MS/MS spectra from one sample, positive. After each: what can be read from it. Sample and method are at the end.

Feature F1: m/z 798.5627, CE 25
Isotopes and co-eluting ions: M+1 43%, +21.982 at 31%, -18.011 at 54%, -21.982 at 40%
VS [above 50% of base peak]	184.0729 [C5H15NO4P+]
M [5-20%]	798.5710 [C44H81NO9P+ precursor]
W [below 5%]	86.0969 [C5H12N+]
ID: Lipid PC 36:4;O (C44H80NO9P, [M+H]+); chains and positions are not fixed. RT 407 s.

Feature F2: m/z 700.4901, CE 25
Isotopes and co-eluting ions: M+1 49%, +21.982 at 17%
VS [above 50% of base peak]	184.0728 [C5H15NO4P+]
M [5-20%]	700.4869 [C38H71NO8P+ precursor]
ID: phosphatidylcholine; PC 30:3; C38H70NO8P; [M+H]+. RT 411 s.

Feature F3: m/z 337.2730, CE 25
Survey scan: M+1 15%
VS [above 50% of base peak]	337.2739 [C21H37O3+ precursor]
S [20-50%]	81.0703 [C6H9+],95.0858 [C7H11+]
M [5-20%]	80.9482,83.0859 [C6H11+],90.9771,97.1013 [C7H13+],109.1014 [C8H13+],121.1010 [C9H13+],123.1168 [C9H15+]
ID: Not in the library, but it fragments like FA 20:2 offset by +27.9949 = +CO. So [M+H]+ of C21H36O3. The link is tentative. RT 413 s.

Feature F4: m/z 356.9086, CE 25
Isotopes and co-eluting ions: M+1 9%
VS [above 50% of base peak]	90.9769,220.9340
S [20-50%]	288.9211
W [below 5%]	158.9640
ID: No annotation. RT 413 s.

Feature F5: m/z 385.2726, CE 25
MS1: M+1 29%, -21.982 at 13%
VS [above 50% of base peak]	385.2732 [C25H37O3+ precursor]
S [20-50%]	79.0547 [C6H7+],81.0701 [C6H9+],90.9770,91.0544 [C7H7+],93.0701 [C7H9+],95.0857 [C7H11+],105.0700 [C8H9+],131.0850 [C10H11+]
M [5-20%]	107.0855 [C8H11+]
ID: The ion is C25H37O3+. RT 414 s.

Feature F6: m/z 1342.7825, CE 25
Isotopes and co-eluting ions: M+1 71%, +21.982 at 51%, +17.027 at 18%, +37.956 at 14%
VS [above 50% of base peak]	204.0863 [C8H14NO5+]
S [20-50%]	186.0756 [C8H12NO4+],250.2524 [C17H32N+],506.4926 [C33H64NO2+]
M [5-20%]	126.0549 [C6H8NO2+],144.0650 [C6H10NO3+],274.0915 [C11H16NO7+],292.1023 [C11H18NO8+],366.1369,668.5517
ID: Likely formula C64H115N3O26 ([M+H]+, ion C64H116N3O26+). Class: Sphingolipids. RT 415 s.
Ranked candidates for C64H115N3O26 [M+H]+: CCCCCCCCCCCCC=CC(O)C(COC1OC(CO)C(OC2OC(CO)C(OC3OC(CO)C(O)C(O)C3NC(C)=O)C(OC3(C(=O)O)CC(O)C(NC(C)=O)C(C(O)C(O)CO)O3)C2O)C(O)C1O)NC(=O)CCCCCCCCCCCCCCC (in silico) 8%; GM2 d18:1/15:0, CCCCCCCCCCCCCC=CC(O)C(COC1OC(CO)C(OC2OC(CO)C(OC3OC(CO)C(O)C(O)C3NC(C)=O)C(OC3(C(=O)O)CC(O)C(NC(C)=O)C(C(O)C(O)CO)O3)C2O)C(O)C1O)NC(=O)CCCCCCCCCCCCCC 4%; something else 88%

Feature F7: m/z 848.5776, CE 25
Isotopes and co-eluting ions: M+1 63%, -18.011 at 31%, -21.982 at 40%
VS [above 50% of base peak]	184.0730 [C5H15NO4P+]
W [below 5%]	86.0969 [C5H12N+],549.4880
ID: Likely formula C48H82NO9P ([M+H]+, ion C48H83NO9P+). Class: Glycerophospholipids. RT 415 s.

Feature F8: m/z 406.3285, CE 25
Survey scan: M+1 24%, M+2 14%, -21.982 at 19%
VS [above 50% of base peak]	360.3228 [C22H43NNaO+ (CH2O2 lost)],406.3280 [C23H45NNaO3+ precursor]
S [20-50%]	90.9769
M [5-20%]	80.9482,82.9451,215.0132,220.9348,360.2745
W [below 5%]	269.9559,278.8940
ID: The ion is C23H45NNaO3+. This ion alone may not settle the call. RT 416 s.

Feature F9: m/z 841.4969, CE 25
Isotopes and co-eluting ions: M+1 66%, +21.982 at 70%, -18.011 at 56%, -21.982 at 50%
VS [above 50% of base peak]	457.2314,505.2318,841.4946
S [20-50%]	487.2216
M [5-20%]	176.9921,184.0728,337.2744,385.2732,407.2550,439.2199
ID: Not annotated. RT 416 s.

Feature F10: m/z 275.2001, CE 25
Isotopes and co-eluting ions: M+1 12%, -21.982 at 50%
VS [above 50% of base peak]	275.2004 [C18H27O2+ precursor]
M [5-20%]	90.9769,119.0854 [C9H11+],133.1014 [C10H13+],147.1163 [C11H15+],257.1896 [C18H25O+ (H2O lost)]
W [below 5%]	135.1167 [C10H15+],145.1011 [C11H13+],149.0959 [C10H13O+],159.1166 [C12H15+]
ID: The ion is C18H27O2+. RT 418 s.

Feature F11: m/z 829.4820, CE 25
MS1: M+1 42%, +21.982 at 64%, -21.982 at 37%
VS [above 50% of base peak]	283.0183 [C6H13NaO9P+]
S [20-50%]	547.4714,829.4846 [C41H75NaO13P+ precursor]
M [5-20%]	184.0731,219.1752 [C15H23O+],505.2321,646.4772,770.4767
W [below 5%]	445.2315,569.4510
ID: Lipid PI 32:2 (C41H75O13P, [M+Na]+); chains and positions are not fixed. RT 418 s.

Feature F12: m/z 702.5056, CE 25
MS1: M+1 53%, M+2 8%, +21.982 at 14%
VS [above 50% of base peak]	184.0729 [C5H15NO4P+]
M [5-20%]	702.5063 [C38H73NO8P+ precursor]
ID: Likely formula C38H72NO8P ([M+H]+, ion C38H73NO8P+). Class: Glycerophospholipids. RT 418 s.

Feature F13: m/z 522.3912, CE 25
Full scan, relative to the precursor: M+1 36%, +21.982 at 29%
VS [above 50% of base peak]	350.3773 [C24H48N+],368.3878 [C24H50NO+],522.3890 [C27H57NO6P+ precursor]
S [20-50%]	504.3806 [C27H55NO5P+ (H2O lost)]
M [5-20%]	90.9770,184.0726,448.3547 [C24H51NO4P+ (C3H6O2 lost)]
W [below 5%]	155.0099 [C3H8O5P+],363.7897,381.7993
ID: Level 3: related to LPE O-16:1, with +C6H12 (+84.0939 Da). So [M+H]+ of C27H56NO6P. Most simply C6H12 more (longer chain), position undetermined. The scaffold is a hypothesis. RT 419 s.

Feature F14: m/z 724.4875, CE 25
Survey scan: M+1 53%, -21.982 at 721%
VS [above 50% of base peak]	146.9815 [C2H5NaO4P+],184.0730,541.4216,724.4929 [C38H72NNaO8P+ precursor]
S [20-50%]	86.0968 [C5H12N+],519.4407 [C33H59O4+],665.4142 [C35H63NaO8P+ (C3H9N lost)]
ID: The ion is C38H72NNaO8P+. Class: Glycerophospholipids. RT 419 s.

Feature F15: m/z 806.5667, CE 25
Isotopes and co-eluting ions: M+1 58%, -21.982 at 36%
VS [above 50% of base peak]	184.0730 [C5H15NO4P+]
W [below 5%]	86.0968
ID: Fragments are those of a phosphatidylcholine. Mass fits PC 38:6, C46H80NO8P, as [M+H]+. Only the total of carbons and double bonds is known. RT 419 s.

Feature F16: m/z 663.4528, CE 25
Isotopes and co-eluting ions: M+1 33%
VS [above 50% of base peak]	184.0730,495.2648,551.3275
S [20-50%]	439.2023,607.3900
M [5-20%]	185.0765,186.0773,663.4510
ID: No annotation. RT 423 s.

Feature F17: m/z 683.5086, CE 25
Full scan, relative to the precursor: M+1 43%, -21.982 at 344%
VS [above 50% of base peak]	500.4426 [C31H59NNaO2+],624.4348 [C33H64NNaO6P+ (C3H9N lost)]
S [20-50%]	683.5083 [C36H73N2NaO6P+ precursor]
M [5-20%]	86.0968 [C5H12N+],146.9814 [C2H5NaO4P+]
W [below 5%]	359.0284
ID: Likely formula C36H73N2O6P ([M+Na]+, ion C36H73N2NaO6P+). Class: Sphingolipids. RT 423 s.

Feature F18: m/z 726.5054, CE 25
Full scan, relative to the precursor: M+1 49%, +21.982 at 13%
VS [above 50% of base peak]	184.0729 [C5H15NO4P+]
M [5-20%]	726.5063 [C40H73NO8P+ precursor]
W [below 5%]	86.0968
ID: Likely formula C40H72NO8P ([M+H]+, ion C40H73NO8P+). Class: Glycerophospholipids. RT 425 s.

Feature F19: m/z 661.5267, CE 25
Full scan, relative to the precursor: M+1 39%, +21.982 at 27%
VS [above 50% of base peak]	184.0728 [C5H15NO4P+]
M [5-20%]	133.1010 [C10H13+]
ID: Level 3: SM 31:1;O2 | C36H73N2O6P | [M+H]+. Sum composition; the individual chains are not resolved. RT 426 s.

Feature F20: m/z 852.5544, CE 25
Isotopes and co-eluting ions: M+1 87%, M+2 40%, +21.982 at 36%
VS [above 50% of base peak]	184.0729 [C5H15NO4P+]
W [below 5%]	86.0967
ID: [M+H]+ of PC 42:11, C50H78NO8P (rule-based lipid annotation). RT 427 s.

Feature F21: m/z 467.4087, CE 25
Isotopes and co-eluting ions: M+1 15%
VS [above 50% of base peak]	133.1010 [C10H13+]
S [20-50%]	147.0801 [C10H11O+],467.4103 [C29H55O4+ precursor]
M [5-20%]	81.0702 [C6H9+],85.1014 [C6H13+],90.9770,95.0857 [C7H11+],105.0699 [C8H9+],109.1013 [C8H13+],262.9221
ID: Level 4: C29H55O4+. RT 429 s.

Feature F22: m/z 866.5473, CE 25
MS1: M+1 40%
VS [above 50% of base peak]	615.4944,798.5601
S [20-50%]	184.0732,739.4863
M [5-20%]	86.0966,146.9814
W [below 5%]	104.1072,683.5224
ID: Unknown. RT 429 s.

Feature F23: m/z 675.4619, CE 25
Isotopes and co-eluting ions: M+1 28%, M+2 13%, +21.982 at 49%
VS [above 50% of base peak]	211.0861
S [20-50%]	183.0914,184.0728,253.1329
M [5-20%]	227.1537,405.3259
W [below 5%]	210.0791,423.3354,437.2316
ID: No confident match or formula. RT 430 s.

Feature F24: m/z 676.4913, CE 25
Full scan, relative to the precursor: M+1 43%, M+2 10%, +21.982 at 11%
VS [above 50% of base peak]	184.0729 [C5H15NO4P+]
M [5-20%]	211.0862,676.4901 [C36H71NO8P+ precursor]
ID: phosphatidylcholine; PC 28:1; C36H70NO8P; [M+H]+. RT 432 s.

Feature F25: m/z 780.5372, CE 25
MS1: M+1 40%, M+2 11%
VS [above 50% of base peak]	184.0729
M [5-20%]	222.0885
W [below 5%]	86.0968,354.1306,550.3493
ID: Unknown. RT 432 s.

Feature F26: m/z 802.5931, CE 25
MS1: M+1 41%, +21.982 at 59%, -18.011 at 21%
VS [above 50% of base peak]	184.0729 [C5H15NO4P+]
M [5-20%]	86.0968 [C5H12N+]
W [below 5%]	146.9816,784.5879 [C44H83NO8P+ (H2O lost)]
ID: Lipid PC 36:2;O (C44H84NO9P, [M+H]+); chains and positions are not fixed. RT 433 s.

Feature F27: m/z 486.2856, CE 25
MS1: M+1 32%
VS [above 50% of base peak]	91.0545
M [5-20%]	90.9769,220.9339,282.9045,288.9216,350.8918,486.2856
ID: No annotation. RT 434 s.

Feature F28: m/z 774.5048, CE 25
VS [above 50% of base peak]	184.0729
S [20-50%]	591.4353 [C30H65NaO7P+],715.4273,774.5002 [C42H74NNaO8P+ precursor]
M [5-20%]	86.0968 [C5H12N+],146.9815 [C2H5NaO4P+]
W [below 5%]	569.4538
ID: The ion is C42H74NNaO8P+. Class: Glycerophospholipids. RT 436 s.

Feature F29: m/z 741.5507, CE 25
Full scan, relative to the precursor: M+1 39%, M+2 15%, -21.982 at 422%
VS [above 50% of base peak]	558.4846 [C34H65NNaO3+]
S [20-50%]	682.4772 [C36H70NNaO7P+ (C3H9N lost)],741.5554 [C39H79N2NaO7P+ precursor]
M [5-20%]	86.0968 [C5H12N+],184.0730,195.0027 [C3H9NaO6P+]
W [below 5%]	146.9816 [C2H5NaO4P+]
ID: Likely formula C39H79N2O7P ([M+Na]+, ion C39H79N2NaO7P+). Class: Sphingolipids. RT 437 s.

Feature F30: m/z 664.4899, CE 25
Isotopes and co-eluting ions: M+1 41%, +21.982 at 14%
VS [above 50% of base peak]	184.0729 [C5H15NO4P+]
M [5-20%]	495.2648,496.2686,552.3306,608.3940,664.4823
ID: phosphatidylcholine; PC 27:0; C35H70NO8P; [M+H]+. RT 438 s.

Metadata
Source: Homo sapiens
MS platform: ABI Sciex 6600 TripleTOF
Strain: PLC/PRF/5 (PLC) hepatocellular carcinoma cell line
Genotype: wild type
Material: Cultured cells
Sample: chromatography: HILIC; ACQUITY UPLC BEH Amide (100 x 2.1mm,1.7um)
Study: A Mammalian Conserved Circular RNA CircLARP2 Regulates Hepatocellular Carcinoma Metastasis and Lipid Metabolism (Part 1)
